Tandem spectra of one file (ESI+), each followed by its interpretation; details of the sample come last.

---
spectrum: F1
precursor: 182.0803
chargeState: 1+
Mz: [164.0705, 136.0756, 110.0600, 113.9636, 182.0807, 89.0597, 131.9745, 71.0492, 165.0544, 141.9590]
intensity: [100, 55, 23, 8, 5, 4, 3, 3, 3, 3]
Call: Composition C9H12NO3+; not identified further. Confidence 1.00. RT 3.4 min.
Fragment ions: 110.0600: C6H8NO+ loss of C3H4O2 | 136.0756: C8H10NO+ loss of CH2O2 | 164.0705: C9H10NO2+ loss of H2O | 182.0807: C9H12NO3+ (precursor)

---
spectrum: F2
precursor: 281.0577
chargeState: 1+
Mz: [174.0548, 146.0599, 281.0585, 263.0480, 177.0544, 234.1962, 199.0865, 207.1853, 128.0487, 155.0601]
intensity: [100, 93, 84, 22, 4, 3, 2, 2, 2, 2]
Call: Likely formula C12H12N2O4S ([M+H]+, ion C12H13N2O4S+). Confidence 0.92. RT 3.4 min.
Structure candidates for C12H12N2O4S [M+H]+, most likely first: 47% 2-(quinoline-2-carbonylamino)ethanesulfonic acid, O=C(NCCS(=O)(=O)O)c1ccc2ccccc2n1 | 53% other
Fragment ions: 146.0599: C9H8NO+ | 174.0548: C10H8NO2+ | 177.0544: C10H9O3+ | 263.0480: C12H11N2O3S+ loss of H2O | 281.0585: C12H13N2O4S+ (precursor)

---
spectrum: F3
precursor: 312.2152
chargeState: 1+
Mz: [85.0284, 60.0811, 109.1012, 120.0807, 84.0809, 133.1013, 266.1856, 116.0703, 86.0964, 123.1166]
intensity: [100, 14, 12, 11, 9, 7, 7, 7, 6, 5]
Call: [M+H]+ of CAR 10:2, C17H29NO4 (rule-based lipid annotation). The chain is known only by its carbons and double bonds. RT 3.4 min.
Fragment ions: 60.0811: C3H10N+ | 84.0809: C5H10N+ | 85.0284: C4H5O2+ | 86.0964: C5H12N+ | 109.1012: C8H13+ | 116.0703: C5H10NO2+ | 120.0807: C8H10N+ | 123.1166: C9H15+ | 133.1013: C10H13+

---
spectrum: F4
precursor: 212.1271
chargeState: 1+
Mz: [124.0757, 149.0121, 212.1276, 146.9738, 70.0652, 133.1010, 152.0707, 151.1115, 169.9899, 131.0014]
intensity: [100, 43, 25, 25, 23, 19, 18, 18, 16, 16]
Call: Composition C11H18NO3+; not identified further. Confidence 0.99. RT 3.4 min.
Fragment ions: 70.0652: C4H8N+ | 124.0757: C7H10NO+ loss of C4H8O2 | 133.1010: C10H13+ loss of CH5NO3 | 151.1115: C10H15O+ loss of CH3NO2 | 152.0707: C8H10NO2+ loss of C3H8O | 212.1276: C11H18NO3+ (precursor)

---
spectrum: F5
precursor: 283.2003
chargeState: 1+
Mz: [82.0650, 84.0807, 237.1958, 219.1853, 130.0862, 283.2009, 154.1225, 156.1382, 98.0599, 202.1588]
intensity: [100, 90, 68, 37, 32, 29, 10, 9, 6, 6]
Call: Composition C15H27N2O3+; not identified further. Likely class: Carboxylic acids and derivatives. Confidence 0.96. RT 3.5 min.
Fragment ions: 82.0650: C5H8N+ | 84.0807: C5H10N+ | 98.0599: C5H8NO+ | 130.0862: C6H12NO2+ | 154.1225: C9H16NO+ | 156.1382: C9H18NO+ | 202.1588: C14H20N+ loss of CH7NO3 | 219.1853: C14H23N2+ loss of CH2O2 + H2O | 237.1958: C14H25N2O+ loss of CH2O2 | 283.2009: C15H27N2O3+ (precursor)

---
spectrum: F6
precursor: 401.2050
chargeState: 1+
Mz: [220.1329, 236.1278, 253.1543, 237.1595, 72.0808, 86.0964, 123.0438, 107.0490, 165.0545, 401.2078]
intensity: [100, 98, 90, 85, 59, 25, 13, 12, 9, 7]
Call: Likely formula C22H28N2O5 ([M+H]+, ion C22H29N2O5+). Likely class: Phenols. Confidence 0.96. RT 3.5 min.
Structure candidates for C22H28N2O5 [M+H]+, most likely first: 22% O=C(CCc1ccc(O)cc1)NCCCCNC(=O)CCc1ccc(O)c(O)c1 (in silico) | 78% other
Fragment ions: 72.0808: C4H10N+ | 86.0964: C5H12N+ | 107.0490: C7H7O+ | 123.0438: C7H7O2+ | 165.0545: C9H9O3+ | 220.1329: C13H18NO2+ | 236.1278: C13H18NO3+ | 237.1595: C13H21N2O2+ | 253.1543: C13H21N2O3+ | 401.2078: C22H29N2O5+ (precursor)

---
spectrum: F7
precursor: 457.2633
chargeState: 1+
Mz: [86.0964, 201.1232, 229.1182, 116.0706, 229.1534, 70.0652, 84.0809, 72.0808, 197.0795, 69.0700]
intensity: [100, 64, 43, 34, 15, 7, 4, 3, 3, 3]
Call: Composition C21H37N4O7+; not identified further. Confidence 0.99. RT 3.5 min.
Fragment ions: 70.0652: C4H8N+ | 84.0809: C5H10N+ | 86.0964: C5H12N+ | 116.0706: C5H10NO2+ | 201.1232: C9H17N2O3+ | 229.1182: C10H17N2O4+

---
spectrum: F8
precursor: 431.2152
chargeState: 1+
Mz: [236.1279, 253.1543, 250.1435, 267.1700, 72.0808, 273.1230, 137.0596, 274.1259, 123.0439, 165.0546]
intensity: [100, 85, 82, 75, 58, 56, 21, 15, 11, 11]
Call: Likely formula C23H30N2O6 ([M+H]+, ion C23H31N2O6+). Likely class: Phenols. Confidence 0.97. RT 3.6 min.
Structure candidates for C23H30N2O6 [M+H]+, most likely first: 20% COc1cc(CCC(=O)NCCCCNC(=O)CCc2ccc(O)c(O)c2)ccc1O (in silico) | 3% COc1ccc(CCC(=O)NCCCCNC(=O)CCc2ccc(O)c(O)c2)cc1O (in silico) | 77% other
Fragment ions: 72.0808: C4H10N+ | 123.0439: C7H7O2+ | 137.0596: C8H9O2+ | 165.0546: C9H9O3+ | 236.1279: C13H18NO3+ | 250.1435: C14H20NO3+ | 253.1543: C13H21N2O3+ | 267.1700: C14H23N2O3+ | 273.1230: C15H17N2O3+

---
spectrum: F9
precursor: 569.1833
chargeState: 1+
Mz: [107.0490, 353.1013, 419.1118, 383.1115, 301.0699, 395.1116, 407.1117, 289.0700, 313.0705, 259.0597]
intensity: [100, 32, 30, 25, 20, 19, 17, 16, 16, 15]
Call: Likely formula C26H32O14 ([M+H]+, ion C26H33O14+). Confidence 0.98. RT 3.6 min.
Fragment ions: 107.0490: C7H7O+ | 259.0597: C14H11O5+ | 289.0700: C15H13O6+ | 301.0699: C16H13O6+ | 313.0705: C17H13O6+ | 407.1117: C23H19O7+ | 419.1118: C24H19O7+

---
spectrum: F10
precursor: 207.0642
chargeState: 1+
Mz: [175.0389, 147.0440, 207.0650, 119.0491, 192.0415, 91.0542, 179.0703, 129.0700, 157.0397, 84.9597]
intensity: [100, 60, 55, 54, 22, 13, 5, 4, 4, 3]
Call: Composition C11H11O4+; not identified further. Likely class: Cinnamic acids and derivatives. Confidence 1.00. RT 3.6 min.
Fragment ions: 91.0542: C7H7+ | 119.0491: C8H7O+ loss of C3H4O3 | 147.0440: C9H7O2+ loss of C2H4O2 | 175.0389: C10H7O3+ loss of CH4O | 179.0703: C10H11O3+ loss of CO | 192.0415: C10H8O4+• | 207.0650: C11H11O4+ (precursor)

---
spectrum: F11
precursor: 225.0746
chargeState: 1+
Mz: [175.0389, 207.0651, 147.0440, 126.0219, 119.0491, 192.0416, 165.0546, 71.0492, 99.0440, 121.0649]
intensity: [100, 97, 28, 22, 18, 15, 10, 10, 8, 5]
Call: Tentative: Sinapic acid (C11H12O5, [M+H]+), COc1cc(C=CC(=O)O)cc(OC)c1O, or a close isomer. Belongs to Phenylpropanoids and polyketides / Cinnamic acids and derivatives. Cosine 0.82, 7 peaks. RT 3.6 min.
Fragment ions: 119.0491: C8H7O+ | 147.0440: C9H7O2+ loss of C2H6O3 | 175.0389: C10H7O3+ loss of CH6O2 | 192.0416: C10H8O4+• | 207.0651: C11H11O4+ loss of H2O

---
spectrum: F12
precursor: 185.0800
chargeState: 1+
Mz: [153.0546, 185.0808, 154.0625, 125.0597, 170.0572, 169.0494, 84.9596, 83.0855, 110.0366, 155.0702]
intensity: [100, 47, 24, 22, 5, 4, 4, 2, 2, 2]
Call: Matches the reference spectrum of 3,4,5-Trimethoxyphenol. Formula C9H12O4, ion [M+H]+, structure COc1cc(O)cc(OC)c1OC. (Benzenoids / Phenols). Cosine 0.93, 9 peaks. RT 3.7 min.
Fragment ions: 125.0597: C7H9O2+ loss of C2H4O2 | 153.0546: C8H9O3+ loss of CH4O | 154.0625: C8H10O3+• | 155.0702: C8H11O3+ loss of CH2O | 185.0808: C9H13O4+ (precursor)

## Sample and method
Organism: Nasua nasua
Acquired on: Q Exactive
Method: LC-MS/MS, Q Exactive, DDA
Extract: 50% methanol
Material: feces
Study: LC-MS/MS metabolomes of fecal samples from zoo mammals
